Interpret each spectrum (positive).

{"spectrumId": 1, "z": "1+", "precursor": 265.1119, "peak_mz": [80.0492,81.0443,113.0295,122.0713,123.0744,144.0476], "RelativeIntensity": [3,11,4,100,7,26], "ann": ["C5H6N+","C4H5N2+","","C6H8N3+ (*Cc1cnc(C)[nH]c1=N)","","C6H10NOS+"]}
Call: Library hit: Thiamine; C12H17N4OS; [M]+; Cc1ncc(C[n+]2csc(CCO)c2C)c(=N)[nH]1. Compound class: Diazines. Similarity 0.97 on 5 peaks. Retention time: 1.2 min.

{"spectrumId": 2, "z": "1+", "precursor": 136.0755, "peak_mz": [78.0339,79.0417,91.0543,93.0576,94.0652,96.0446,106.0285], "RelativeIntensity": [100,12,27,19,53,13,10], "ann": ["C5H4N+","C5H5N+•","C7H7+","C6H7N+•","C6H8N+","C5H6NO+","C6H4NO+"]}
Call: Composition C8H10NO+; not identified further. Confidence 1.00. Retention time: 1.4 min.

{"spectrumId": 3, "z": "1+", "precursor": 424.2102, "peak_mz": [71.0730,86.0966,98.9843,104.1072,105.1107,125.0003,184.0737,185.0759,241.1441,406.1988,424.2101], "RelativeIntensity": [6,29,8,100,5,20,98,6,4,6,28], "ann": ["","C5H12N+","H4O4P+","C5H14NO+","","C2H6O4P+","C5H15NO4P+","","C13H21O4+","C18H33NO7P+","precursor"]}
Call: Likely formula C18H34NO8P ([M+H]+, ion C18H35NO8P+). Confidence 0.92. Retention time: 8.9 min.

{"spectrumId": 4, "z": "1+", "precursor": 550.3123, "peak_mz": [71.0727,86.0965,104.1071,124.9998,184.0734,185.0763,514.2905,532.3033,533.3065], "RelativeIntensity": [3,14,23,14,100,6,8,7,2], "ann": ["","C5H12N+","C5H14NO+","C2H6O4P+","C5H15NO4P+","","","C26H47NO8P+",""]}
Call: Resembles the [M+H]+ spectrum of LPC 18:3 (m/z 518.3241); the precursor differs by +O2. Ion C26H49NO9P+, neutral C26H48NO9P. Likely change: two more oxygens. The formula is firmer than the structure. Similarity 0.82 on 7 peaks. Retention time: 11.9 min.

{"spectrumId": 5, "z": "1+", "precursor": 540.3074, "peak_mz": [71.0729,86.0965,104.1072,105.1103,146.9821,184.0734,335.2587,481.2335,482.2364,483.2399,540.3071], "RelativeIntensity": [3,18,100,5,8,2,3,93,24,3,24], "ann": ["","C5H12N+","C5H14NO+","","C2H5NaO4P+","","","C23H39NaO7P+","","","precursor"]}
Call: Composition C26H48NNaO7P+; not identified further. Class: Glycerophospholipids. Confidence 0.99. Retention time: 16.8 min.

{"spectrumId": 6, "z": "1+", "precursor": 544.3403, "peak_mz": [86.0967,98.9844,104.1072,125.0002,184.0740,185.0778], "RelativeIntensity": [13,2,2,12,100,7], "ann": ["C5H12N+","","","C2H6O4P+","C5H15NO4P+",""]}
Call: lysophosphatidylcholine; LPC 20:4; C28H50NO7P; [M+H]+. Retention time: 17.3 min.

{"spectrumId": 7, "z": "1+", "precursor": 540.4264, "peak_mz": [81.0699,84.0809,95.0856,102.0916,123.1173,184.0739,283.2631,284.2675,300.2905,340.3220,341.3255,540.4262], "RelativeIntensity": [11,8,5,20,17,9,17,4,5,100,21,61], "ann": ["C6H9+","C5H10N+","C7H11+","C5H12NO+","C9H15+","","C18H35O2+","","C18H38NO2+","C21H42NO2+","","precursor"]}
Call: Composition C31H58NO6+; not identified further. Class: Fatty Acyls. Confidence 0.96. Retention time: 17.4 min.

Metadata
Sample origin: Pseudo-nitzschia multistriata
Acquired on: Bruker Daltonics maXis series
Medium: artificial sea water
Material: cell pellet endo-metabolites
Dataset: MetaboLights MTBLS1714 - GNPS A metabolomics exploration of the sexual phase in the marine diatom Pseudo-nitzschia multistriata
Keywords: GNPS Metabolomics MetaboLights
Repository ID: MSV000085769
